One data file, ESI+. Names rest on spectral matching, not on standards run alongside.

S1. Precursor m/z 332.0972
84.081 6
86.097 9
116.071 9
129.103 3
130.087 4
136.062 20
143.032 8 C4H8NaO4+
175.119 3
176.032 7
184.046 4
185.092 3
210.074 5 C8H13NNaO4+
211.058 8 C8H12NaO5+
226.069 10 C8H13NNaO5+
228.085 7 C8H15NNaO5+
234.074 5
236.053 6
244.081 3 C8H15NNaO6+ (loss of C3H4O3)
252.084 6 C10H15NNaO5+ (loss of CH4O4)
254.065 4 C9H13NNaO6+ (loss of C2H6O3)
270.095 3 C10H17NNaO6+ (loss of CH2O3)
272.074 16 C9H15NNaO7+ (loss of C2H4O2)
296.075 16
314.085 100 C11H17NNaO8+ (loss of H2O)
332.096 83 precursor
Result: Formula C11H19NO9, ion [M+Na]+. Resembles N-acetylneuraminate (CC(=O)NC1C(O)CC(O)(C(=O)O)OC1C(O)C(O)CO) but not peak for peak; possibly an isomer. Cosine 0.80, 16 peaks. Elutes at 0.4 min.

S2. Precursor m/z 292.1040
84.045 7 C4H6NO+
85.029 8 C4H5O2+
95.050 6 C6H7O+
103.039 14 C4H7O3+
110.061 8 C6H8NO+
112.040 9 C5H6NO2+
120.045 8 C7H6NO+
121.029 100 C7H5O2+
122.060 6 C7H8NO+
123.044 13 C7H7O2+
126.055 12 C6H8NO2+
130.050 6 C5H8NO3+
136.040 6 C7H6NO2+
138.055 10 C7H8NO2+
150.055 14 C8H8NO2+
151.039 28 C8H7O3+
154.050 10 C7H8NO3+
166.050 15 C8H8NO3+
167.034 71 C8H7O4+
168.066 7 C8H10NO3+
172.060 14 C7H10NO4+
178.050 12 C9H8NO3+
179.034 29 C9H7O4+
182.045 6 C8H8NO4+
184.061 7 C8H10NO4+
186.076 7 C8H12NO4+
196.061 21 C9H10NO4+ (loss of C2H8O4)
197.045 51 C9H9O5+ (loss of C2H9NO3)
214.071 21 C9H12NO5+ (loss of C2H6O3)
215.055 13 C9H11O6+ (loss of C2H7NO2)
220.048 6
232.082 19 C9H14NO6+ (loss of C2H4O2)
256.081 14 C11H14NO6+ (loss of 2 H2O)
274.092 75 C11H16NO7+ (loss of H2O)
274.128 14
292.103 26 precursor
Result: Composition C11H18NO8+; not identified further. Class: Organooxygen compounds. Estimated probability 1.00. Elutes at 0.4 min.

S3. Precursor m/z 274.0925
84.045 10 C4H6NO+
84.081 15 C5H10N+
97.029 14 C5H5O2+
98.061 9 C5H8NO+
110.060 9 C6H8NO+
112.040 8 C5H6NO2+
112.087 16
116.071 39 C5H10NO2+
121.029 100 C7H5O2+
121.065 62 C8H9O+
126.055 8 C6H8NO2+
127.087 8
130.050 21 C5H8NO3+
137.046 40
138.049 18
138.091 18 C8H12NO+
142.050 11 C6H8NO3+
150.055 16 C8H8NO2+
151.039 20 C8H7O3+
158.092 10
166.050 11 C8H8NO3+
167.034 46 C8H7O4+
172.060 10 C7H10NO4+
175.119 72
178.050 11 C9H8NO3+ (loss of C2H8O4)
179.034 20 C9H7O4+ (loss of C2H9NO3)
196.061 14 C9H10NO4+ (loss of C2H6O3)
197.045 34 C9H9O5+ (loss of C2H7NO2)
214.072 11 C9H12NO5+ (loss of C2H4O2)
214.155 10
215.139 19
238.071 16 C11H12NO5+ (loss of 2 H2O)
256.081 11 C11H14NO6+ (loss of H2O)
256.132 15
257.162 34
274.094 33 precursor
Result: Composition C11H16NO7+; not identified further. Estimated probability 0.99. Elutes at 0.4 min.
Ranked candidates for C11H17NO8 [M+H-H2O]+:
5-N-Acetyl-2-deoxy-2,3-didehydro-neuraminic acid, CC(=O)NC1C(O)C=C(C(=O)O)OC1C(O)C(O)CO (47%)
something else (53%)

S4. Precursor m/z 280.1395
84.081 7 C5H10N+
97.029 7 C5H5O2+
100.076 4
101.060 3
111.044 5 C6H7O2+
112.076 5 C6H10NO+
118.087 14 C5H12NO2+
122.060 4
127.039 4 C6H7O3+
130.086 14 C6H12NO2+
196.097 12 C10H14NO3+ (loss of CH8O4)
198.076 4
198.113 6 C10H16NO3+ (loss of CH6O4)
216.089 7
216.123 30 C10H18NO4+ (loss of CH2O2 + H2O)
234.134 9 C10H20NO5+ (loss of CH2O2)
244.082 21
244.118 34 C11H18NO5+ (loss of 2 H2O)
262.093 14
262.129 100 C11H20NO6+ (loss of H2O)
280.139 14 precursor
Result: Ion C11H22NO7+, likely [M+H]+ of C11H21NO7; structure open. Class: Carboxylic acids and derivatives. Estimated probability 0.95. Elutes at 0.4 min.
Ranked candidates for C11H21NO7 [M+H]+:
N-(1-Deoxy-1-fructosyl)valine, CC(C)C(NCC1(O)OC(CO)C(O)C1O)C(=O)O (15%)
CC(C)C(NCC(=O)C(O)C(O)C(O)CO)C(=O)O (8%)
N-(1-deoxy-fructopyranos-1-yl)-valine betaine, CC(C)C(NCC1(O)OCC(O)C(O)C1O)C(=O)O (7%)
something else (70%)

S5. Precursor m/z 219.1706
84.045 30 C4H6NO+
86.097 4 C5H12N+
88.113 6 C5H14N+
90.056 41 C3H8NO2+
100.113 7 C6H14N+
128.071 5
130.050 19
130.123 100 C7H16NO+ (loss of C3H7NO2)
156.066 22
166.123 5 C10H16NO+ (loss of 2 H2O + NH3)
184.133 12 C10H18NO2+ (loss of H2O + NH3)
201.160 36 C10H21N2O2+ (loss of H2O)
202.071 14
219.170 7 precursor
Result: Ion C10H23N2O3+, likely [M+H]+ of C10H22N2O3; structure open. Estimated probability 0.92. Elutes at 0.4 min.

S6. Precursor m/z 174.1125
82.066 6 C5H8N+ (loss of C3H8O3)
83.050 3 C5H7O+ (loss of C3H9NO2)
84.045 4 C4H6NO+ (loss of C4H10O2)
84.081 9 C5H10N+ (loss of C3H6O3)
84.960 3
86.061 17 C4H8NO+ (loss of C4H8O2)
86.097 3 C5H12N+ (loss of C3H4O3)
87.045 38 C4H7O2+ (loss of C4H9NO)
88.076 19 C4H10NO+ (loss of C4H6O2)
93.071 2
96.045 3 C5H6NO+ (loss of C3H10O2)
96.081 4 C6H10N+ (loss of C2H6O3)
97.029 5 C5H5O2+ (loss of C3H11NO)
100.076 5 C5H10NO+ (loss of C3H6O2)
101.060 10 C5H9O2+ (loss of C3H7NO)
104.071 2
110.060 3 C6H8NO+ (loss of C2H8O2)
110.097 20 C7H12N+ (loss of CH2O2 + H2O)
112.076 3 C6H10NO+ (loss of C2H6O2)
114.055 60 C5H8NO2+ (loss of C3H8O)
114.092 6 C6H12NO+ (loss of C2H4O2)
115.076 4 C6H11O2+ (loss of C2H5NO)
116.071 8 C5H10NO2+ (loss of C3H6O)
117.074 9
128.071 39 C6H10NO2+ (loss of C2H6O)
128.107 60 C7H14NO+ (loss of CH2O2)
130.086 2
132.066 3 C5H10NO3+ (loss of C3H6)
132.958 2
138.091 26 C8H12NO+ (loss of 2 H2O)
150.969 2
156.066 11
156.102 62 C8H14NO2+ (loss of H2O)
164.023 4
164.059 2
174.112 100 precursor
Result: Ion C8H16NO3+, likely [M+H]+ of C8H15NO3; structure open. Class: Carboxylic acids and derivatives. Estimated probability 0.89. Elutes at 0.4 min.

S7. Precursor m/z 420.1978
84.045 10 C4H6NO+
96.045 3
98.061 4
116.071 58 C5H10NO2+
126.055 33 C6H8NO2+
138.055 20 C7H8NO2+
144.066 18 C6H10NO3+
168.066 6 C8H10NO3+
186.076 18 C8H12NO4+
199.108 9 C9H15N2O3+
204.087 15 C8H14NO5+
217.118 100 C9H17N2O4+
Result: Ion C17H30N3O9+, likely [M+H]+ of C17H29N3O9; structure open. Class: Organooxygen compounds. Estimated probability 0.99. Elutes at 0.4 min.
Ranked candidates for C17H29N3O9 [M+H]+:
CC(=O)NC1C(OC(C)C(N)C(=O)N2CCCC2C(=O)O)OC(CO)C(O)C1O (in silico) (20%)
something else (80%)

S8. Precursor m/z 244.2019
84.081 3 C5H10N+
100.076 45 C5H10NO+
114.092 70 C6H12NO+
116.071 8 C5H10NO2+
128.107 6 C7H14NO+
185.165 4 C10H21N2O+ (loss of C2H5NO)
227.175 4 C12H23N2O2+ (loss of NH3)
244.202 100 precursor
Result: Composition C12H26N3O2+; not identified further. Class: Carboxylic acids and derivatives. Estimated probability 1.00. Elutes at 0.5 min.

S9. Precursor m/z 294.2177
107.049 9 C7H7O+
126.055 4
138.055 12 C7H8NO2+
144.065 3
149.060 4 C9H9O2+
206.118 100 C12H16NO2+ (loss of C4H12N2)
223.144 12 C12H19N2O2+ (loss of C4H9N)
230.138 4
276.144 5
277.191 30 C16H25N2O2+ (loss of NH3)
294.217 40 precursor
Result: Tentative composition C16H28N3O2+. Estimated probability 0.64. Elutes at 0.5 min.
Ranked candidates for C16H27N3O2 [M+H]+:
NCCCCNCCCNC(=O)CCc1ccc(O)cc1 (in silico) (15%)
something else (85%)

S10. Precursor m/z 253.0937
105.070 12 C8H9+
134.097 4 C9H12N+
137.046 100 C5H5N4O+
164.107 33
217.109 4
235.144 9
253.094 38 precursor
Result: Ion C10H13N4O4+, likely [M+H]+ of C10H12N4O4; structure open. Estimated probability 0.96. Elutes at 0.5 min.
Ranked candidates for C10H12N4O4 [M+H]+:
Deoxyinosine, O=c1[nH]cnc2c1ncn2C1CC(O)C(CO)O1 (19%)
something else (81%)

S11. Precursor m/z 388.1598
81.034 9 C5H5O+
84.081 13 C5H10N+
86.097 7 C5H12N+
88.113 14 C5H14N+
109.029 11 C6H5O2+
116.071 4 C5H10NO2+
127.039 15 C6H7O3+
129.103 12
136.076 3
147.077 4
165.055 3
166.087 100 C9H12NO2+
173.045 4
180.102 32 C10H14NO2+
182.081 9 C9H12NO3+
191.055 8 C7H11O6+
208.097 29 C11H14NO3+
242.151 4
352.140 5 C17H22NO7+ (loss of 2 H2O)
370.150 13 C17H24NO8+ (loss of H2O)
388.159 25 precursor
Result: Composition C17H26NO9+; not identified further. Estimated probability 0.97. Elutes at 0.5 min.

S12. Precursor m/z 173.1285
113.108 5 C6H13N2+ (loss of C2H4O2)
114.092 100 C6H12NO+ (loss of C2H5NO)
131.118 53 C6H15N2O+ (loss of C2H2O)
173.129 12 precursor
Result: Composition C8H17N2O2+; not identified further. Class: Carboxylic acids and derivatives. Estimated probability 1.00. Elutes at 0.6 min.

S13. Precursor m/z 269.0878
110.035 3
137.046 3
153.041 100 C5H5N4O2+
154.025 6 C5H4N3O3+
269.088 26 precursor
Result: Ion C10H13N4O5+, likely [M+H]+ of C10H12N4O5; structure open. Estimated probability 0.95. Elutes at 0.6 min.
Ranked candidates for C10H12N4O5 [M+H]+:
O=c1[nH]c(=O)c2ncn(C3CC(O)C(CO)O3)c2[nH]1 (6%)
xanthosine, O=c1nc(O)c2c(ncn2C2CC(O)C(CO)O2)[nH]1 (4%)
something else (90%)

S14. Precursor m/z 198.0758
81.034 2 C5H5O+
84.045 1 C4H6NO+
84.081 2 C5H10N+
85.029 2 C4H5O2+
86.061 1 C4H8NO+
87.045 1 C4H7O2+
89.042 1
96.045 1 C5H6NO+
98.061 2 C5H8NO+
101.060 1 C5H9O2+ (loss of C4H3NO2)
110.060 2 C6H8NO+ (loss of C3H4O3)
110.072 1
112.040 3 C5H6NO2+ (loss of C4H6O2)
114.055 5 C5H8NO2+ (loss of C4H4O2)
116.071 5 C5H10NO2+ (loss of C4H2O2)
124.040 4 C6H6NO2+ (loss of C3H6O2)
124.076 12 C7H10NO+ (loss of C2H2O3)
126.055 4 C6H8NO2+ (loss of C3H4O2)
134.060 2 C8H8NO+ (loss of CH2O2 + H2O)
136.076 1 C8H10NO+ (loss of CH2O3)
138.055 2 C7H8NO2+ (loss of C2H4O2)
140.071 1 C7H10NO2+ (loss of C2H2O2)
141.074 1
152.034 1 C7H6NO3+ (loss of C2H6O)
152.071 24 C8H10NO2+ (loss of CH2O2)
152.106 3
157.017 3
162.055 3 C9H8NO2+ (loss of 2 H2O)
166.049 2
170.081 13 C8H12NO3+ (loss of CO)
175.028 12
180.066 13 C9H10NO3+ (loss of H2O)
180.101 4
180.138 1
193.038 4
198.076 100 precursor
Result: Composition C9H12NO4+; not identified further. Estimated probability 1.00. Elutes at 0.6 min.

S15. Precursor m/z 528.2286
85.029 14 C4H5O2+
88.113 3
97.029 19 C5H5O2+
100.113 4 C6H14N+
113.024 4 C5H5O3+
115.039 7 C5H7O3+
127.039 3
137.046 8
141.018 13 C6H5O4+
146.081 8 C6H12NO3+
157.050 6 C7H9O4+
159.028 7 C6H7O5+
166.123 4 C10H16NO+
184.134 5 C10H18NO2+
188.128 10 C9H18NO3+
202.144 100 C10H20NO3+
220.155 23 C10H22NO4+
232.154 7 C11H22NO4+
334.186 6 C15H28NO7+
510.218 58 C21H36NO13+ (loss of H2O)
528.228 21 precursor
Result: Ion C21H38NO14+, likely [M+H]+ of C21H37NO14; structure open. Estimated probability 0.75. Elutes at 0.7 min.

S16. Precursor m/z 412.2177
85.029 9 C4H5O2+
100.113 6 C6H14N+
127.039 5 C6H7O3+
176.092 4
214.144 12 C11H20NO3+
232.154 100 C11H22NO4+
376.197 9 C17H30NO8+ (loss of 2 H2O)
394.207 34 C17H32NO9+ (loss of H2O)
412.218 6 precursor
Result: Tentative composition C17H34NO10+. Class: Organooxygen compounds. Estimated probability 0.82. Elutes at 0.7 min.

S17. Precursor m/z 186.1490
80.050 1
81.034 2 C5H5O+
82.066 1
83.050 3 C5H7O+
84.045 13 C4H6NO+
84.081 2 C5H10N+
86.061 15 C4H8NO+
86.097 11 C5H12N+
96.045 2 C5H6NO+ (loss of C5H14O)
97.029 2 C5H5O2+ (loss of C5H15N)
98.061 6 C5H8NO+ (loss of C5H12O)
98.097 2 C6H12N+ (loss of C4H8O2)
99.045 2 C5H7O2+ (loss of C5H13N)
100.076 5 C5H10NO+ (loss of C5H10O)
100.113 3 C6H14N+ (loss of C4H6O2)
101.060 2 C5H9O2+ (loss of C5H11N)
102.056 1
112.076 3 C6H10NO+ (loss of C4H10O)
114.055 1
116.071 4 C5H10NO2+ (loss of C5H10)
126.055 25
126.128 4 C8H16N+ (loss of C2H4O2)
130.086 14 C6H12NO2+ (loss of C4H8)
136.112 2 C9H14N+ (loss of CH6O2)
138.055 3
138.128 1
140.071 5
140.107 3 C8H14NO+ (loss of C2H6O)
142.123 38 C8H16NO+ (loss of C2H4O)
144.066 6
154.123 3 C9H16NO+ (loss of CH4O)
156.138 3 C9H18NO+ (loss of CH2O)
158.118 1
168.066 2
168.138 6 C10H18NO+ (loss of H2O)
186.149 100 precursor
Result: Composition C10H20NO2+; not identified further. Estimated probability 0.97. Elutes at 0.7 min.

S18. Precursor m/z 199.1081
84.081 3
100.076 2
111.092 2
121.076 7 C7H9N2+ (loss of C2H6O3)
125.071 6 C6H9N2O+ (loss of C3H6O2)
133.076 9 C8H9N2+ (loss of CH6O3)
135.092 13 C8H11N2+ (loss of CH2O2 + H2O)
137.071 5 C7H9N2O+ (loss of C2H6O2)
138.079 4
139.087 16 C7H11N2O+ (loss of C2H4O2)
145.076 3 C9H9N2+ (loss of 3 H2O)
151.087 19 C8H11N2O+ (loss of CH4O2)
153.055 2
153.102 9 C8H13N2O+ (loss of CH2O2)
163.087 65 C9H11N2O+ (loss of 2 H2O)
181.097 67 C9H13N2O2+ (loss of H2O)
181.132 3
199.108 100 precursor
Result: Ion C9H15N2O3+, likely [M+H]+ of C9H14N2O3; structure open. Estimated probability 0.91. Elutes at 0.8 min.
Ranked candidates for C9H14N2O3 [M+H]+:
2-Methyl-3-(2',3',4'-trihydroxybutyl)pyrazine, Cc1nccnc1CC(O)C(O)CO (14%)
Cc1cnc(C)c(C(O)C(O)CO)n1 (in silico) (4%)
something else (82%)

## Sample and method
Organism or sample type: Mus musculus
Acquired on: Q Exactive
Preparation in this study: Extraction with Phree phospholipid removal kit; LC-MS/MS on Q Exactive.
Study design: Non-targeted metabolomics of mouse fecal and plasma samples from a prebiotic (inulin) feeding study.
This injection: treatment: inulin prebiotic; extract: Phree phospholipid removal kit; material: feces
Project: Plasma and Fecal Samples
Repository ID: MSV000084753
